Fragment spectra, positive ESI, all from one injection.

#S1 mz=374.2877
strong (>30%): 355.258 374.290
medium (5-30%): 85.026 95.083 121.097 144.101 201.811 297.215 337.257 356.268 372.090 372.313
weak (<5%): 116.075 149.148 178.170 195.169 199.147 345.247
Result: [M+H]+ of CAR 13:0;O, C20H39NO5 (rule-based lipid annotation). It comes off at 375 s.
Peak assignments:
  374.290 C20H40NO5+ precursor
  199.147 C15H19+
  144.101 C7H14NO2+
  85.026 C4H5O2+

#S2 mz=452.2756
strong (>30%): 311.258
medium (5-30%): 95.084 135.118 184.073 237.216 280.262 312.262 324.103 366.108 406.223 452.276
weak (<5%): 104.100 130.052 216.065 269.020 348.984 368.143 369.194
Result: Composition C21H43NO7P+; not identified further. Likely class: Glycerophospholipids. Confidence 0.98. It comes off at 465 s.
Peak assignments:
  452.276 C21H43NO7P+ precursor
  311.258 C19H35O3+
  280.262 C18H34NO+
  184.073 C5H15NO4P+
  95.084 C7H11+

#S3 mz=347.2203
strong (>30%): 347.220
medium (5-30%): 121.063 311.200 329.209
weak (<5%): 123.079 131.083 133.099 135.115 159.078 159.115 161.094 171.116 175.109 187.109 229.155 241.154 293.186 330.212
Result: Tentative: Corticosterone (C21H30O4, [M+H]+), CC12CCC(=O)C=C1CCC1C2C(O)CC2(C)C(C(=O)CO)CCC12, or a close isomer. (Lipids and lipid-like molecules / Steroids and steroid derivatives). It comes off at 357 s.
Peak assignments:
  347.220 C21H31O4+ precursor
  329.209 C21H29O3+ (H2O lost)
  311.200 C21H27O2+ (2 H2O lost)
  293.186 C21H25O+ (3 H2O lost)
  229.155 C16H21O+
  187.109 C13H15O+
  175.109 C12H15O+
  171.116 C13H15+
  161.094 C11H13O+
  159.115 C12H15+
  133.099 C10H13+
  123.079 C8H11O+
  121.063 C8H9O+

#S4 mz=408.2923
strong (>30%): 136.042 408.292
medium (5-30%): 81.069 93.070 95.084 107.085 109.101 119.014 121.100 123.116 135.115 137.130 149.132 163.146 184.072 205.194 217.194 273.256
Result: Ion C24H42NO2S+, likely [M+H]+ of C24H41NO2S; structure open. Likely class: Prenol lipids. Confidence 0.95. It comes off at 532 s.
Peak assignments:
  408.292 C24H42NO2S+ precursor
  273.256 C20H33+
  217.194 C16H25+
  205.194 C15H25+
  163.146 C12H19+
  149.132 C11H17+
  137.130 C10H17+
  136.042 C4H10NO2S+
  135.115 C10H15+
  123.116 C9H15+
  121.100 C9H13+
  119.014 C4H7O2S+
  109.101 C8H13+
  107.085 C8H11+
  95.084 C7H11+
  93.070 C7H9+
  81.069 C6H9+
Structure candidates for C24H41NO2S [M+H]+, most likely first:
  COC(=O)C(N)CSCC=C(C)CCC=C(C)CCC=C(C)CCC=C(C)C (33%)
  COC(=O)C(CS)NCC=C(C)CCC=C(C)CCC=C(C)CCC=C(C)C (5%)
  COC(=O)C(N)CSC(C=C(C)CCC=C(C)C)CC=C(C)CCC=C(C)C (3%)
  none of these (59%)

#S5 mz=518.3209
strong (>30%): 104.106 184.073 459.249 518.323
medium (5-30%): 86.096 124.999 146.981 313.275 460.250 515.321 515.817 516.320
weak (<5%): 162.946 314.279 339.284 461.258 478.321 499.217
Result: Composition C24H50NNaO7P+; not identified further. Likely class: Glycerophospholipids. Confidence 1.00. It comes off at 508 s.
Peak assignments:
  518.323 C24H50NNaO7P+ precursor
  459.249 C21H41NaO7P+ (C3H9N lost)
  146.981 C2H5NaO4P+
  104.106 C5H14NO+
  86.096 C5H12N+

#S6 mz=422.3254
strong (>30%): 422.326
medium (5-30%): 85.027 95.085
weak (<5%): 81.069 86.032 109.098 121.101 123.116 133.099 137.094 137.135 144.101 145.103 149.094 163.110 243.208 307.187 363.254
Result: Lipid: CAR 18:3 (C25H43NO4, [M+H]+). The chain is known only by its carbons and double bonds. It comes off at 486 s.
Peak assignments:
  422.326 C25H44NO4+ precursor
  307.187 C18H27O4+
  243.208 C18H27+
  163.110 C11H15O+
  149.094 C10H13O+
  144.101 C7H14NO2+
  137.094 C9H13O+
  133.099 C10H13+
  123.116 C9H15+
  121.101 C9H13+
  95.085 C7H11+
  85.027 C4H5O2+
  81.069 C6H9+

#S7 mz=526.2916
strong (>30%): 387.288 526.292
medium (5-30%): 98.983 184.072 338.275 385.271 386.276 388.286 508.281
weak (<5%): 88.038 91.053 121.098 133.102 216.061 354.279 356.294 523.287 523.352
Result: Composition C27H45NO7P+; not identified further. Likely class: Glycerophospholipids. Confidence 0.92. It comes off at 494 s.
Peak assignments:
  526.292 C27H45NO7P+ precursor
  508.281 C27H43NO6P+ (H2O lost)
  387.288 C25H39O3+
  385.271 C25H37O3+
  356.294 C24H38NO+
  354.279 C24H36NO+
  216.061 C5H15NO6P+
  184.072 C5H15NO4P+
  133.102 C10H13+
  98.983 H4O4P+
  91.053 C7H7+
  88.038 C3H6NO2+

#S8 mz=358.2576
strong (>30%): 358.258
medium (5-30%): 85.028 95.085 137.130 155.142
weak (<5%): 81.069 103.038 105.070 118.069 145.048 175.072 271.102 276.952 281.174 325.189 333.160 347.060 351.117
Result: Composition C19H36NO5+; not identified further. Confidence 1.00. It comes off at 356 s.
Peak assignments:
  358.258 C19H36NO5+ precursor
  281.174 C16H25O4+ (C3H11NO lost)
  155.142 C10H19O+
  145.048 C6H9O4+
  105.070 C8H9+
  103.038 C4H7O3+
  95.085 C7H11+
  85.028 C4H5O2+
  81.069 C6H9+

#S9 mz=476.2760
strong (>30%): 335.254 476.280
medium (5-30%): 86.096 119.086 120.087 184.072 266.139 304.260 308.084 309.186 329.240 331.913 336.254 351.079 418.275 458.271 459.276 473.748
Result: Level 4: C23H43NO7P+. It comes off at 467 s.
Peak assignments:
  335.254 C21H35O3+
  308.084 C11H19NO7P+
  304.260 C20H34NO+
  266.139 C14H20NO4+
  184.072 C5H15NO4P+
  119.086 C9H11+
  86.096 C5H12N+

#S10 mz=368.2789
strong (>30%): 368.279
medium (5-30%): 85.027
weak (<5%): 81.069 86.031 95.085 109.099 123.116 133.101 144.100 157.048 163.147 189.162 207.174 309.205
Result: CAR 14:2, C21H37NO4, [M+H]+; acylcarnitine by its class-specific fragments. The chain is known only by its carbons and double bonds. It comes off at 427 s.
Peak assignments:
  368.279 C21H38NO4+ precursor
  309.205 C18H29O4+ (C3H9N lost)
  207.174 C14H23O+
  189.162 C14H21+
  163.147 C12H19+
  157.048 C7H9O4+
  144.100 C7H14NO2+
  133.101 C10H13+
  123.116 C9H15+
  95.085 C7H11+
  85.027 C4H5O2+
  81.069 C6H9+

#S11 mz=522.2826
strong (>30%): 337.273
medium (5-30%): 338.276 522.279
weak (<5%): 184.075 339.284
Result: Composition C24H45NO9P+; not identified further. Likely class: Glycerophospholipids. Confidence 0.99. It comes off at 480 s.
Peak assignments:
  522.279 C24H45NO9P+ precursor
  337.273 C21H37O3+

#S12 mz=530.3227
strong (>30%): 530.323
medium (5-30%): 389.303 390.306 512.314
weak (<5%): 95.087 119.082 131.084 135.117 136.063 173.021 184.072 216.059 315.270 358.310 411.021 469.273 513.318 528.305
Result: Composition C27H49NO7P+; not identified further. Likely class: Glycerophospholipids. Confidence 1.00. It comes off at 526 s.
Peak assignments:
  530.323 C27H49NO7P+ precursor
  512.314 C27H47NO6P+ (H2O lost)
  389.303 C25H41O3+
  358.310 C24H40NO+
  184.072 C5H15NO4P+
  135.117 C10H15+

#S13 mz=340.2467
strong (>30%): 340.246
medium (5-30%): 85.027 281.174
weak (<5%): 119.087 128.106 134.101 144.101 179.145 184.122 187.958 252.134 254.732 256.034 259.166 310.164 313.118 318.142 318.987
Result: CAR 12:2, C19H33NO4, [M+H]+; acylcarnitine by its class-specific fragments. The chain is known only by its carbons and double bonds. It comes off at 390 s.
Peak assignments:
  340.246 C19H34NO4+ precursor
  281.174 C16H25O4+ (C3H9N lost)
  259.166 C17H23O2+ (C2H11NO2 lost)
  144.101 C7H14NO2+
  128.106 C7H14NO+
  85.027 C4H5O2+

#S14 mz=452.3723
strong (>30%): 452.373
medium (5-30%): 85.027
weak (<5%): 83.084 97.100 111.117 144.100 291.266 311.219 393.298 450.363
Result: Fragments are those of a acylcarnitine. Mass fits CAR 20:2, C27H49NO4, as [M+H]+. It comes off at 550 s.
Peak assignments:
  452.373 C27H50NO4+ precursor
  291.266 C20H35O+
  144.100 C7H14NO2+
  111.117 C8H15+
  97.100 C7H13+
  85.027 C4H5O2+
  83.084 C6H11+

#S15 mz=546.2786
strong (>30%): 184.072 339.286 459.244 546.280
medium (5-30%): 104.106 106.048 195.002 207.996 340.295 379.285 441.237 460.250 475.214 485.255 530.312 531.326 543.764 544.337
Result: Composition C24H46NNaO9P+; not identified further. Likely class: Glycerophospholipids. Confidence 0.90. It comes off at 523 s.
Peak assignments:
  546.280 C24H46NNaO9P+ precursor
  379.285 C23H39O4+
  340.295 C22H39NNa+
  207.996 C3H8NNaO6P+
  195.002 C3H9NaO6P+
  106.048 C3H8NO3+
  104.106 C5H14NO+

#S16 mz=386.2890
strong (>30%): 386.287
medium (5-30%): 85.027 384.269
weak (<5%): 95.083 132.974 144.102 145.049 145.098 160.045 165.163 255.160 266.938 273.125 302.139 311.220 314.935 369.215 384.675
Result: Level 3: CAR 14:1;O | C21H39NO5 | [M+H]+. Only the carbons, unsaturation and extra oxygens of the chain are known. It comes off at 402 s.
Peak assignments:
  386.287 C21H40NO5+ precursor
  311.220 C18H31O4+ (C3H9NO lost)
  165.163 C12H21+
  145.049 C6H9O4+
  144.102 C7H14NO2+
  95.083 C7H11+
  85.027 C4H5O2+

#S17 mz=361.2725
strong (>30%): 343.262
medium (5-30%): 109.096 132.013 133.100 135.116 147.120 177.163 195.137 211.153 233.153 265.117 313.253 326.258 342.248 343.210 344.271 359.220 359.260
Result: Composition C23H37O3+; not identified further. Confidence 0.97. It comes off at 439 s.
Peak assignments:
  343.262 C23H35O2+ (H2O lost)
  313.253 C22H33O+ (CH4O2 lost)
  233.153 C15H21O2+
  195.137 C12H19O2+
  177.163 C13H21+
  135.116 C10H15+
  133.100 C10H13+
Structure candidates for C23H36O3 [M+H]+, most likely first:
  CC12CCC3(OCCO3)C(C)(C)C1=CCC1C2CCC2(C)C(O)CCC12 (5%)
  CC(CO)C1CCC2C3CCC4C=C(C(=O)O)CCC4(C)C3CCC12C (4%)
  CC(CC(=O)O)C1CCC2C3CC=C4CC(O)CCC4(C)C3CCC12C (3%)
  none of these (88%)

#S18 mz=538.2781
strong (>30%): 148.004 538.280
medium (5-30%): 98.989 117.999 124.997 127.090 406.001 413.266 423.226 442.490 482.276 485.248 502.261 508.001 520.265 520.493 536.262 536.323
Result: Composition C26H45NNaO7S+; not identified further. Likely class: Steroids and steroid derivatives. Confidence 0.93. It comes off at 327 s.
Peak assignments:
  538.280 C26H45NNaO7S+ precursor
  520.265 C26H43NNaO6S+ (H2O lost)
  485.248 C23H42NaO7S+ (C3H3N lost)
  98.989 C4H3OS+

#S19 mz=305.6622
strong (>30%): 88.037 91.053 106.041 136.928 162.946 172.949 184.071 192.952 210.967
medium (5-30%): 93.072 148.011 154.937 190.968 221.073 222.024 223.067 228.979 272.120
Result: Not annotated. It comes off at 528 s.

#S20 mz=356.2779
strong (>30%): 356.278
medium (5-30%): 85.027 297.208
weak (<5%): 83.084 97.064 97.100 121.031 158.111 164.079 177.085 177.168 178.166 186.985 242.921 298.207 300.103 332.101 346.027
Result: Composition C20H38NO4+; not identified further. Likely class: Fatty Acyls. Confidence 0.97. It comes off at 430 s.
Peak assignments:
  356.278 C20H38NO4+ precursor
  97.100 C7H13+
  97.064 C6H9O+
  85.027 C4H5O2+
  83.084 C6H11+

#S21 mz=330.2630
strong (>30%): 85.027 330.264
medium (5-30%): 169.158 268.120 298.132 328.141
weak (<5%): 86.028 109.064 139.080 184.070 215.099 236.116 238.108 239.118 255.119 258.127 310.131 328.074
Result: Composition C18H36NO4+; not identified further. Likely class: Fatty Acyls. Confidence 0.95. It comes off at 406 s.
Peak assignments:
  330.264 C18H36NO4+ precursor
  169.158 C11H21O+
  109.064 C7H9O+
  85.027 C4H5O2+

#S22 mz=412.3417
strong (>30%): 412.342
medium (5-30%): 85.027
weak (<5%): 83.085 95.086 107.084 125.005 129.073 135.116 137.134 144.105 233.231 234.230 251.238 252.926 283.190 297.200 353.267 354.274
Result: Composition C24H46NO4+; not identified further. Likely class: Fatty Acyls. Confidence 1.00. It comes off at 514 s.
Peak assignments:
  412.342 C24H46NO4+ precursor
  353.267 C21H37O4+ (C3H9N lost)
  135.116 C10H15+
  85.027 C4H5O2+
  83.085 C6H11+

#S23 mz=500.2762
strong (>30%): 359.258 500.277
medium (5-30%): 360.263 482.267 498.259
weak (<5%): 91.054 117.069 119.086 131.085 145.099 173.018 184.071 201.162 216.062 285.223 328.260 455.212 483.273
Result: Composition C25H43NO7P+; not identified further. Likely class: Glycerophospholipids. Confidence 0.99. It comes off at 469 s.
Peak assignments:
  500.277 C25H43NO7P+ precursor
  482.267 C25H41NO6P+ (H2O lost)
  455.212 C23H36O7P+ (C2H7N lost)
  359.258 C23H35O3+
  328.260 C22H34NO+
  201.162 C15H21+
  184.071 C5H15NO4P+
  173.018 C3H10O6P+
  145.099 C11H13+
  131.085 C10H11+
  119.086 C9H11+
  117.069 C9H9+
  91.054 C7H7+

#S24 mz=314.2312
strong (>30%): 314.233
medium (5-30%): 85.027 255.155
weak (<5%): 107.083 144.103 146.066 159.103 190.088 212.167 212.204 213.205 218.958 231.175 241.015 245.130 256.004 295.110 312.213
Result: [M+H]+ of CAR 10:1, C17H31NO4 (rule-based lipid annotation). It comes off at 352 s.
Peak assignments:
  314.233 C17H32NO4+ precursor
  255.155 C14H23O4+ (C3H9N lost)
  231.175 C16H23O+ (CH9NO3 lost)
  107.083 C8H11+
  85.027 C4H5O2+

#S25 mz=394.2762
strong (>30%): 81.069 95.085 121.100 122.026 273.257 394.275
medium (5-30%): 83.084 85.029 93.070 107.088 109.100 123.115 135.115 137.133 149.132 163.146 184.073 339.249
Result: Ion C23H40NO2S+, likely [M+H]+ of C23H39NO2S; structure open. Likely class: Prenol lipids. Confidence 0.95. It comes off at 511 s.
Peak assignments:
  394.275 C23H40NO2S+ precursor
  163.146 C12H19+
  149.132 C11H17+
  137.133 C10H17+
  135.115 C10H15+
  123.115 C9H15+
  122.026 C3H8NO2S+
  121.100 C9H13+
  109.100 C8H13+
  95.085 C7H11+
  93.070 C7H9+
  85.029 C4H5O2+
  83.084 C6H11+
  81.069 C6H9+
Structure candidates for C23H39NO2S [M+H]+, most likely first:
  S-geranylgeranyl-cysteine, CC(C)=CCCC(C)=CCCC(C)=CCCC(C)=CCSCC(N)C(=O)O (33%)
  CC(C)=CCCC(C)=CCCC(C)=CCCC(C)=CCNC(CS)C(=O)O (5%)
  CC(C)=CCCC(C)=CCC(C=C(C)CCC=C(C)C)SCC(N)C(=O)O (5%)
  CC(C)=CCCC(C)=CCCC(C)=CCCC(C)=CCOC(=O)C(N)CS (3%)
  none of these (54%)

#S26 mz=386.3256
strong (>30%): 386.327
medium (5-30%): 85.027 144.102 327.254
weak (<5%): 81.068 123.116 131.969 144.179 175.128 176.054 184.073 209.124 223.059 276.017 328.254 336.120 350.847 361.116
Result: CAR 15:0, C22H43NO4, [M+H]+; acylcarnitine by its class-specific fragments. It comes off at 504 s.
Peak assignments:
  386.327 C22H44NO4+ precursor
  144.102 C7H14NO2+
  123.116 C9H15+
  85.027 C4H5O2+
  81.068 C6H9+

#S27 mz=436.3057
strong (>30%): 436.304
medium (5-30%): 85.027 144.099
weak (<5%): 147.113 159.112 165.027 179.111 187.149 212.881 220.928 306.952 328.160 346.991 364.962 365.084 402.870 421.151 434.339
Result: Lipid: CAR 18:4;O (C25H41NO5, [M+H]+). It comes off at 425 s.
Peak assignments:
  436.304 C25H42NO5+ precursor
  144.099 C7H14NO2+
  85.027 C4H5O2+

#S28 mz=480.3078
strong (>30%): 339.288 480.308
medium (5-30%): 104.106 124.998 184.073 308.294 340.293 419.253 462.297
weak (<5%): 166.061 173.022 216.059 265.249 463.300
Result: Composition C23H47NO7P+; not identified further. Likely class: Glycerophospholipids. Confidence 1.00. It comes off at 517 s.
Peak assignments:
  480.308 C23H47NO7P+ precursor
  462.297 C23H45NO6P+ (H2O lost)
  419.253 C21H40O6P+ (C2H7NO lost)
  339.288 C21H39O3+
  308.294 C20H38NO+
  184.073 C5H15NO4P+
  124.998 C2H6O4P+
  104.106 C5H14NO+

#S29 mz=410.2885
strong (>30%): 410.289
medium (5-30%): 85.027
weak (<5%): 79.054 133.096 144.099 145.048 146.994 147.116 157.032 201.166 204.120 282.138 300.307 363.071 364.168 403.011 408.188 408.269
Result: Ion C21H41NNaO5+, likely [M+Na]+ of C21H41NO5; structure open. This ion alone may not settle the call. Confidence 0.90. It comes off at 401 s.
Peak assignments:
  410.289 C21H41NNaO5+ precursor
  204.120 C9H18NO4+
  147.116 C11H15+
  144.099 C7H14NO2+
  79.054 C6H7+

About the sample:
Organism or sample type: Mus musculus
MS platform: maXis
Study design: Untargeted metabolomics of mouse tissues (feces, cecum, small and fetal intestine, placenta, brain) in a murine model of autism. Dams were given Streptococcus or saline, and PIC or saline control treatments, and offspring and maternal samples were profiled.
Data set: CalTech murine model autism study
Tags: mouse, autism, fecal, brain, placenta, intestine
